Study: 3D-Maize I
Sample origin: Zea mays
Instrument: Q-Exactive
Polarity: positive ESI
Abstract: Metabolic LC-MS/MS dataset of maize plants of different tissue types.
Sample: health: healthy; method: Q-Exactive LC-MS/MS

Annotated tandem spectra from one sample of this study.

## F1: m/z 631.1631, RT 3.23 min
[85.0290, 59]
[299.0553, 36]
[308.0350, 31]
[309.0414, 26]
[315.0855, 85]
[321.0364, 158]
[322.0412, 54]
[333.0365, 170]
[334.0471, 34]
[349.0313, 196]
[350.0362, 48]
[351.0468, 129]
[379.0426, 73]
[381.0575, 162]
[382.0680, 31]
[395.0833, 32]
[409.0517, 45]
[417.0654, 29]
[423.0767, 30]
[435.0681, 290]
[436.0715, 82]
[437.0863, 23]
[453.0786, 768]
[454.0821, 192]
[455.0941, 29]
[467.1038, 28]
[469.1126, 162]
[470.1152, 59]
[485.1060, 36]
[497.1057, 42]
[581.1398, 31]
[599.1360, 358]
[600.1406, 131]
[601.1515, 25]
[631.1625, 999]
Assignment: Likely formula C28H32O15 ([M+Na]+, ion C28H32NaO15+). Confidence 0.98.
Peak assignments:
  85.0290: C4H5O2+
  299.0553: C16H11O6+
  321.0364: C16H10NaO6+
  333.0365: C17H10NaO6+
  349.0313: C17H10NaO7+
  351.0468: C17H12NaO7+
  379.0426: C18H12NaO8+
  381.0575: C18H14NaO8+
  395.0833: C14H19O13+
  435.0681: C21H16NaO9+
  453.0786: C21H18NaO10+
  469.1126: C22H22NaO10+
  485.1060: C22H22NaO11+
  497.1057: C23H22NaO11+
  599.1360: C27H28NaO14+ (loss of CH4O)
  631.1625: precursor

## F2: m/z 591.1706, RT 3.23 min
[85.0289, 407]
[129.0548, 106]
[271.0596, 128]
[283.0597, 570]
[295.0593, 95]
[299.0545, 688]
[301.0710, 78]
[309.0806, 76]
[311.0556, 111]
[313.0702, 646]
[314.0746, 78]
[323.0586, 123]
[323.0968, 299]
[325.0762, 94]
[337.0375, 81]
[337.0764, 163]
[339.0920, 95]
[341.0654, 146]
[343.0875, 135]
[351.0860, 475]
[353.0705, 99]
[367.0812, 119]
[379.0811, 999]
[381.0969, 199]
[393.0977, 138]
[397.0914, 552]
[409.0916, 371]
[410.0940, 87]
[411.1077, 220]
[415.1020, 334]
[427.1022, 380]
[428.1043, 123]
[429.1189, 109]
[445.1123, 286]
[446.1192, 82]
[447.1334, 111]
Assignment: Likely formula C28H30O14 ([M+H]+, ion C28H31O14+). Confidence 0.79.
Peak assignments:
  85.0289: C4H5O2+
  129.0548: C6H9O3+
  271.0596: C15H11O5+
  283.0597: C16H11O5+
  299.0545: C16H11O6+
  301.0710: C16H13O6+
  311.0556: C17H11O6+
  313.0702: C17H13O6+
  323.0968: C12H19O10+
  325.0762: C11H17O11+
  337.0764: C12H17O11+
  339.0920: C12H19O11+
  341.0654: C18H13O7+
  343.0875: C11H19O12+
  351.0860: C20H15O6+
  367.0812: C20H15O7+
  379.0811: C21H15O7+
  381.0969: C21H17O7+
  393.0977: C22H17O7+
  397.0914: C21H17O8+
  409.0916: C22H17O8+
  411.1077: C22H19O8+
  415.1020: C21H19O9+
  427.1022: C22H19O9+
  429.1189: C22H21O9+
  445.1123: C22H21O10+

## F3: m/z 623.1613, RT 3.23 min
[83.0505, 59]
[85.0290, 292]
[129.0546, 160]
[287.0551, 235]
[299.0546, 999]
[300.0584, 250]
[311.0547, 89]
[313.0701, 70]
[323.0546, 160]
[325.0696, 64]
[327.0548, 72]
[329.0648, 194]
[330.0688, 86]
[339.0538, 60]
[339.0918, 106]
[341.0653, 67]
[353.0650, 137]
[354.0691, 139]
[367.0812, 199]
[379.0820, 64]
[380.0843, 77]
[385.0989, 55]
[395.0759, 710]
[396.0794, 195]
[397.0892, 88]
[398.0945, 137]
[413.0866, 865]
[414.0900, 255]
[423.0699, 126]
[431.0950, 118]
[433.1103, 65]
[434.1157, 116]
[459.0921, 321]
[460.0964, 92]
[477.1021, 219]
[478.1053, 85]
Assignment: Likely formula C28H30O16 ([M+H]+, ion C28H31O16+). Confidence 0.95.
Peak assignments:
  85.0290: C4H5O2+
  129.0546: C6H9O3+
  287.0551: C15H11O6+
  299.0546: C16H11O6+
  311.0547: C17H11O6+
  313.0701: C17H13O6+
  323.0546: C18H11O6+
  329.0648: C17H13O7+
  339.0918: C12H19O11+
  341.0653: C18H13O7+
  353.0650: C19H13O7+
  367.0812: C20H15O7+
  379.0820: C21H15O7+
  385.0989: C13H21O13+
  395.0759: C21H15O8+
  413.0866: C21H17O9+
  459.0921: C22H19O11+
  477.1021: C22H21O12+

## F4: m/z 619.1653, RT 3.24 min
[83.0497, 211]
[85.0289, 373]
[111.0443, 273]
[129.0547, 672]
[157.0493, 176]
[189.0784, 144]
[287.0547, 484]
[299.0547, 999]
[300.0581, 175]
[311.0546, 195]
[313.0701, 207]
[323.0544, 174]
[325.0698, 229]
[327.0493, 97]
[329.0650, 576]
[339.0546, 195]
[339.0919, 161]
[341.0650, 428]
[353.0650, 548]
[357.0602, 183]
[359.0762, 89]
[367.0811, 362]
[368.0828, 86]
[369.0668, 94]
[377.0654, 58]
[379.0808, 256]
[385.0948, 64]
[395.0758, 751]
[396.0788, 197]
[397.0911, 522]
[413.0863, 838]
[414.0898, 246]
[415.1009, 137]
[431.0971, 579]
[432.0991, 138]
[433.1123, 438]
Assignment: Likely formula C29H30O15 ([M+H]+, ion C29H31O15+). Confidence 0.96.
Peak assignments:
  83.0497: C5H7O+
  85.0289: C4H5O2+
  111.0443: C6H7O2+
  129.0547: C6H9O3+
  157.0493: C7H9O4+
  287.0547: C15H11O6+
  299.0547: C16H11O6+
  311.0546: C17H11O6+
  313.0701: C17H13O6+
  323.0544: C18H11O6+
  327.0493: C17H11O7+
  329.0650: C17H13O7+
  339.0919: C12H19O11+
  341.0650: C18H13O7+
  353.0650: C19H13O7+
  357.0602: C18H13O8+
  359.0762: C18H15O8+
  367.0811: C20H15O7+
  369.0668: C12H17O13+
  377.0654: C21H13O7+
  379.0808: C21H15O7+
  395.0758: C21H15O8+
  397.0911: C21H17O8+
  413.0863: C21H17O9+
  431.0971: C21H19O10+
  433.1123: C21H21O10+
Ranked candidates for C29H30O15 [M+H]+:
  CC(=O)OC1C(O)C(C)OC(OC2C(=O)C(O)C(C)OC2c2c(O)cc3oc(-c4ccc(O)c(O)c4)cc(=O)c3c2O)C1O (in silico) (0.12)
  CC(=O)OC1C(C)OC(OC2C(=O)C(O)C(C)OC2c2c(O)cc3oc(-c4ccc(O)c(O)c4)cc(=O)c3c2O)C(O)C1O (in silico) (0.03)
  other (0.85)

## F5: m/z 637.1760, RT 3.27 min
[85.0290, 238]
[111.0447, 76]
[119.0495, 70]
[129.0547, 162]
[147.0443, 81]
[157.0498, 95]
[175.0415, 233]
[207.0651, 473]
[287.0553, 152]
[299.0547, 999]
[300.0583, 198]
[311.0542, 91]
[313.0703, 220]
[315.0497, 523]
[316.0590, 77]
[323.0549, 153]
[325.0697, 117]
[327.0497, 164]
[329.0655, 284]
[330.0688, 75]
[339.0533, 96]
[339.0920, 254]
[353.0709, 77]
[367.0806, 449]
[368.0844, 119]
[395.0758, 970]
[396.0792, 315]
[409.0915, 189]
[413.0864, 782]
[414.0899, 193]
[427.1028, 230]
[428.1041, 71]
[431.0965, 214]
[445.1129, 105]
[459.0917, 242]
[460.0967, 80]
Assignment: Likely formula C29H32O16 ([M+H]+, ion C29H33O16+). Confidence 0.99.
Peak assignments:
  85.0290: C4H5O2+
  111.0447: C6H7O2+
  119.0495: C8H7O+
  129.0547: C6H9O3+
  147.0443: C9H7O2+
  157.0498: C7H9O4+
  207.0651: C11H11O4+
  287.0553: C15H11O6+
  299.0547: C16H11O6+
  313.0703: C17H13O6+
  315.0497: C16H11O7+
  323.0549: C18H11O6+
  327.0497: C17H11O7+
  329.0655: C17H13O7+
  339.0920: C12H19O11+
  353.0709: C12H17O12+
  367.0806: C20H15O7+
  395.0758: C21H15O8+
  409.0915: C22H17O8+
  413.0864: C21H17O9+
  427.1028: C22H19O9+
  431.0965: C21H19O10+
  445.1129: C22H21O10+
  459.0917: C22H19O11+

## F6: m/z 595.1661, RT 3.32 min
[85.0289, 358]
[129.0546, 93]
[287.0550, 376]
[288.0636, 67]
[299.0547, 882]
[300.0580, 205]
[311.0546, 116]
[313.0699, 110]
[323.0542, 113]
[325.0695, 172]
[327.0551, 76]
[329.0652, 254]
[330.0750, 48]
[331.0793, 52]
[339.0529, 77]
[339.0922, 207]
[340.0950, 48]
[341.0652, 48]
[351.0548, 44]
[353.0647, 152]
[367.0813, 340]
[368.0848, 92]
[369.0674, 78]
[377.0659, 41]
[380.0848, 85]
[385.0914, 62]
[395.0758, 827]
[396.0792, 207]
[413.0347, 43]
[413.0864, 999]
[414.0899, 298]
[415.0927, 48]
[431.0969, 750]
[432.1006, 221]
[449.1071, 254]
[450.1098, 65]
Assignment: Ion formula C27H31O15+; adduct and structure open. Confidence 1.00.
Peak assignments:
  85.0289: C4H5O2+
  129.0546: C6H9O3+
  287.0550: C15H11O6+
  299.0547: C16H11O6+
  311.0546: C17H11O6+
  327.0551: C10H15O12+
  329.0652: C17H13O7+
  339.0922: C12H19O11+
  341.0652: C18H13O7+
  353.0647: C19H13O7+
  367.0813: C20H15O7+
  369.0674: C12H17O13+
  385.0914: C20H17O8+
  413.0347: C16H13O13+
  413.0864: C21H17O9+
  431.0969: C21H19O10+
  449.1071: C21H21O11+

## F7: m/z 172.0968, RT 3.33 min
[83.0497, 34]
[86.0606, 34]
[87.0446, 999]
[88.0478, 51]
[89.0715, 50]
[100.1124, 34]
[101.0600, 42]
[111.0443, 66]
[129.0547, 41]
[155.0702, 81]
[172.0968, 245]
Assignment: Ion formula C8H14NO3+; adduct and structure open. Confidence 0.99.
Peak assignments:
  87.0446: C4H7O2+ (loss of C4H7NO)
  101.0600: C5H9O2+ (loss of C3H5NO)
  111.0443: C6H7O2+ (loss of C2H7NO)
  129.0547: C6H9O3+ (loss of C2H5N)
  155.0702: C8H11O3+ (loss of NH3)
  172.0968: precursor

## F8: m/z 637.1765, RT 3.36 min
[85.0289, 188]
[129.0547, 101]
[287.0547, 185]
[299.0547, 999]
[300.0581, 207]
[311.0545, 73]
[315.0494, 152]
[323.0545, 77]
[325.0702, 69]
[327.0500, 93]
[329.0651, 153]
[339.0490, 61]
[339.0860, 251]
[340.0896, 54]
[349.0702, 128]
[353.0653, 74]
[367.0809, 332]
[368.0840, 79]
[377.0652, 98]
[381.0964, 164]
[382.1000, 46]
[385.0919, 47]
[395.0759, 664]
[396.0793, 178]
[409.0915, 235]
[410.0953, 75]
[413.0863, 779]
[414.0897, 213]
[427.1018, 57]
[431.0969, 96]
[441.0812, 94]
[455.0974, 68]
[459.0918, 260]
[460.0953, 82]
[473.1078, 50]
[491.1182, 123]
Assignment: Likely formula C29H32O16 ([M+H]+, ion C29H33O16+). Confidence 0.99.
Peak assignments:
  85.0289: C4H5O2+
  129.0547: C6H9O3+
  287.0547: C15H11O6+
  299.0547: C16H11O6+
  311.0545: C17H11O6+
  315.0494: C16H11O7+
  323.0545: C18H11O6+
  325.0702: C18H13O6+
  327.0500: C17H11O7+
  329.0651: C17H13O7+
  339.0860: C19H15O6+
  349.0702: C20H13O6+
  353.0653: C19H13O7+
  367.0809: C20H15O7+
  381.0964: C21H17O7+
  385.0919: C20H17O8+
  395.0759: C21H15O8+
  409.0915: C22H17O8+
  413.0863: C21H17O9+
  427.1018: C22H19O9+
  431.0969: C21H19O10+
  441.0812: C22H17O10+
  455.0974: C23H19O10+
  459.0918: C22H19O11+
  473.1078: C23H21O11+
  491.1182: C23H23O12+

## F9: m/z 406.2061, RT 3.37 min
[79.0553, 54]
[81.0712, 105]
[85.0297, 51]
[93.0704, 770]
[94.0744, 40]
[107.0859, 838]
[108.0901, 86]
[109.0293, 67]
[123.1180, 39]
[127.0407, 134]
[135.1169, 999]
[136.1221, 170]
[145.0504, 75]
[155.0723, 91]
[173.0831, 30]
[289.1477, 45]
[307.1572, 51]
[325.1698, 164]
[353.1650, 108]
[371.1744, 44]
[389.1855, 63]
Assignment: Likely formula C18H28O9 ([M+NH4]+, ion C18H32NO9+). Confidence 0.90.
Peak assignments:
  79.0553: C6H7+
  93.0704: C7H9+
  107.0859: C8H11+
  109.0293: C6H5O2+
  135.1169: C10H15+
  145.0504: C6H9O4+

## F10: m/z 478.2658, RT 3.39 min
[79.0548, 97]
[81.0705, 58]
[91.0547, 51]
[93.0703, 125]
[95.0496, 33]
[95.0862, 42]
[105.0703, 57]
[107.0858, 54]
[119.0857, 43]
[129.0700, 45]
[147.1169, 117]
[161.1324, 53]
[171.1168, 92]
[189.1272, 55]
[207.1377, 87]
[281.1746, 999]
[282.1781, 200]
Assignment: Likely formula C22H36O10 ([M+NH4]+, ion C22H40NO10+). Confidence 0.98.
Peak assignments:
  79.0548: C6H7+
  81.0705: C6H9+
  91.0547: C7H7+
  93.0703: C7H9+
  95.0862: C7H11+
  105.0703: C8H9+
  107.0858: C8H11+
  119.0857: C9H11+
  129.0700: C10H9+
  147.1169: C11H15+
  161.1324: C12H17+
  171.1168: C13H15+
  189.1272: C13H17O+
  207.1377: C13H19O2+
  281.1746: C16H25O4+

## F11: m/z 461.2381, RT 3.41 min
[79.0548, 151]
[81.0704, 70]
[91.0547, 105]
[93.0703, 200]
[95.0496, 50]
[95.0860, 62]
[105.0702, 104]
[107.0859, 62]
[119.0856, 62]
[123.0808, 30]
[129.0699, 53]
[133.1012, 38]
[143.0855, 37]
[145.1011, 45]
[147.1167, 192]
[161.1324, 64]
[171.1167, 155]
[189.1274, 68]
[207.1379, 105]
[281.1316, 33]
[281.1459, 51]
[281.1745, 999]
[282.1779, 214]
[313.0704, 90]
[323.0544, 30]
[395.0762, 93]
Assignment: Likely formula C22H36O10 ([M+H]+, ion C22H37O10+). Confidence 0.94.
Peak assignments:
  79.0548: C6H7+
  81.0704: C6H9+
  91.0547: C7H7+
  93.0703: C7H9+
  95.0496: C6H7O+
  95.0860: C7H11+
  105.0702: C8H9+
  107.0859: C8H11+
  119.0856: C9H11+
  129.0699: C10H9+
  145.1011: C11H13+
  147.1167: C11H15+
  161.1324: C12H17+
  171.1167: C13H15+
  189.1274: C13H17O+
  207.1379: C13H19O2+
  281.1745: C16H25O4+

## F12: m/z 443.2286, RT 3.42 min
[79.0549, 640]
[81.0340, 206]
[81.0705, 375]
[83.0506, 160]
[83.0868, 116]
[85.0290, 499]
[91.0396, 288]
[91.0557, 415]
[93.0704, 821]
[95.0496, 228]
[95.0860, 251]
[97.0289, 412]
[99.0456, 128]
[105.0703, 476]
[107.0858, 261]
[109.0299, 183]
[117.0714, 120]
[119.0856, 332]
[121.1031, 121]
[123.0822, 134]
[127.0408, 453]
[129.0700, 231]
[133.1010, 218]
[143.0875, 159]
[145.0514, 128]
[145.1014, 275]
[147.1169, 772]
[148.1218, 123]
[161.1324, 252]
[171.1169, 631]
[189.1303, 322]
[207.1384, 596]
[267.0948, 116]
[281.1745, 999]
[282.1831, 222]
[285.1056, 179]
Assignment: Ion formula C22H35O9+; adduct and structure open. Confidence 0.98.
Peak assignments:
  79.0549: C6H7+
  81.0340: C5H5O+
  81.0705: C6H9+
  85.0290: C4H5O2+
  91.0396: C3H7O3+
  93.0704: C7H9+
  95.0496: C6H7O+
  95.0860: C7H11+
  97.0289: C5H5O2+
  105.0703: C8H9+
  107.0858: C8H11+
  119.0856: C9H11+
  129.0700: C10H9+
  133.1010: C10H13+
  145.1014: C11H13+
  147.1169: C11H15+
  161.1324: C12H17+
  171.1169: C13H15+
  207.1384: C13H19O2+
  281.1745: C16H25O4+
  282.1831: C16H26O4+•

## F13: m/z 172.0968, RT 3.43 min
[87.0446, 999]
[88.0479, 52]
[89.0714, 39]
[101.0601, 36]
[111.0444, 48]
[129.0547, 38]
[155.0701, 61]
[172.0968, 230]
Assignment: Ion formula C8H14NO3+; adduct and structure open. Confidence 0.99.
Peak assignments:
  87.0446: C4H7O2+ (loss of C4H7NO)
  111.0444: C6H7O2+ (loss of C2H7NO)
  155.0701: C8H11O3+ (loss of NH3)
  172.0968: precursor

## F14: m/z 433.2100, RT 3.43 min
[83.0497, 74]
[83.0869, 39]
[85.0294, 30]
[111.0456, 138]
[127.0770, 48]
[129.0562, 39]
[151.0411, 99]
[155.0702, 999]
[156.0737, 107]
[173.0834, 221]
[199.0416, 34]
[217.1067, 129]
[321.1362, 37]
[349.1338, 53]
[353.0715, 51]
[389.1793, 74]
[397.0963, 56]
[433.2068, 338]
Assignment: No annotation.

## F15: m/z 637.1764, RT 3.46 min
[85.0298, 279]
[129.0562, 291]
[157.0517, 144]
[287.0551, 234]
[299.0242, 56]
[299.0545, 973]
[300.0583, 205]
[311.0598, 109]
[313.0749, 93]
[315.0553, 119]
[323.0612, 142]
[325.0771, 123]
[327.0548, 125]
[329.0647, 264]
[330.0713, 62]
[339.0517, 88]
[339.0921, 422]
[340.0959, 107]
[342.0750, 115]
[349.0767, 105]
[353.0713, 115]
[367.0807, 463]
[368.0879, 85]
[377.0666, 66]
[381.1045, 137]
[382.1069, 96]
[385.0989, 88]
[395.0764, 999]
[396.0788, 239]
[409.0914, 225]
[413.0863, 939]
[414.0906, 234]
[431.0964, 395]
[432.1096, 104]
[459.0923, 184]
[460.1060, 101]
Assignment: Likely formula C29H32O16 ([M+H]+, ion C29H33O16+). Confidence 0.99.
Peak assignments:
  287.0551: C15H11O6+
  299.0242: C8H11O12+
  299.0545: C16H11O6+
  315.0553: C9H15O12+
  323.0612: C11H15O11+
  325.0771: C11H17O11+
  339.0517: C18H11O7+
  339.0921: C12H19O11+
  342.0750: C18H14O7+•
  349.0767: C13H17O11+
  353.0713: C12H17O12+
  367.0807: C20H15O7+
  381.1045: C14H21O12+
  385.0989: C13H21O13+
  395.0764: C21H15O8+
  409.0914: C22H17O8+
  413.0863: C21H17O9+
  431.0964: C21H19O10+
  459.0923: C22H19O11+
  460.1060: C15H24O16+•

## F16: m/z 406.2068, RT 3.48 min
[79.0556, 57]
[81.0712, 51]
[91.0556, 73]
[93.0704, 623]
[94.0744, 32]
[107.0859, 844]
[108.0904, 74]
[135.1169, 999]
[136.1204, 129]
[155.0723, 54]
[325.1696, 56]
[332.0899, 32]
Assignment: Likely formula C18H28O9 ([M+NH4]+, ion C18H32NO9+). Confidence 0.91.
Peak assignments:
  93.0704: C7H9+
  107.0859: C8H11+
  135.1169: C10H15+

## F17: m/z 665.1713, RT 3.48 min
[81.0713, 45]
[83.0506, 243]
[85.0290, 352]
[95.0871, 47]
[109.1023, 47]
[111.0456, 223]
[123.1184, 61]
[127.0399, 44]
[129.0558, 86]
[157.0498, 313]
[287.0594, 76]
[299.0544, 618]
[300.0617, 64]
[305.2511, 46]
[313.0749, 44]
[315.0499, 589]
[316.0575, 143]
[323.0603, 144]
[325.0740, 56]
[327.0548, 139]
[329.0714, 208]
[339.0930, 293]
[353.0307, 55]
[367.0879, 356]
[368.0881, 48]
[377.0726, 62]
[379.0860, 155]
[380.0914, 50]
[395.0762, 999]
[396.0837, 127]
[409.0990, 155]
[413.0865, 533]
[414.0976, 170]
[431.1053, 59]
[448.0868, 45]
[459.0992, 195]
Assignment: Likely formula C30H32O17 ([M+H]+, ion C30H33O17+). Confidence 0.97.
Peak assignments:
  85.0290: C4H5O2+
  109.1023: C8H13+
  127.0399: C6H7O3+
  129.0558: C6H9O3+
  157.0498: C7H9O4+
  299.0544: C16H11O6+
  315.0499: C16H11O7+
  316.0575: C16H12O7+•
  323.0603: C11H15O11+
  329.0714: C10H17O12+
  339.0930: C12H19O11+
  367.0879: C13H19O12+
  377.0726: C14H17O12+
  395.0762: C21H15O8+
  396.0837: C21H16O8+•
  409.0990: C15H21O13+
  413.0865: C21H17O9+
  431.1053: C14H23O15+
  459.0992: C15H23O16+

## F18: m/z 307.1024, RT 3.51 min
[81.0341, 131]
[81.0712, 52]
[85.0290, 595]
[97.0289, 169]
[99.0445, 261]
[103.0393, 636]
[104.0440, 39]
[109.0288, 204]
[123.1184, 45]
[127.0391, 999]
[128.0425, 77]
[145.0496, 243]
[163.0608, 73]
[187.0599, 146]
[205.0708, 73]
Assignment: Ion formula C12H19O9+; adduct and structure open. Confidence 1.00.
Peak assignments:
  81.0341: C5H5O+
  85.0290: C4H5O2+
  97.0289: C5H5O2+
  99.0445: C5H7O2+
  103.0393: C4H7O3+
  109.0288: C6H5O2+
  127.0391: C6H7O3+
  145.0496: C6H9O4+
  163.0608: C6H11O5+
  187.0599: C8H11O5+
  205.0708: C8H13O6+
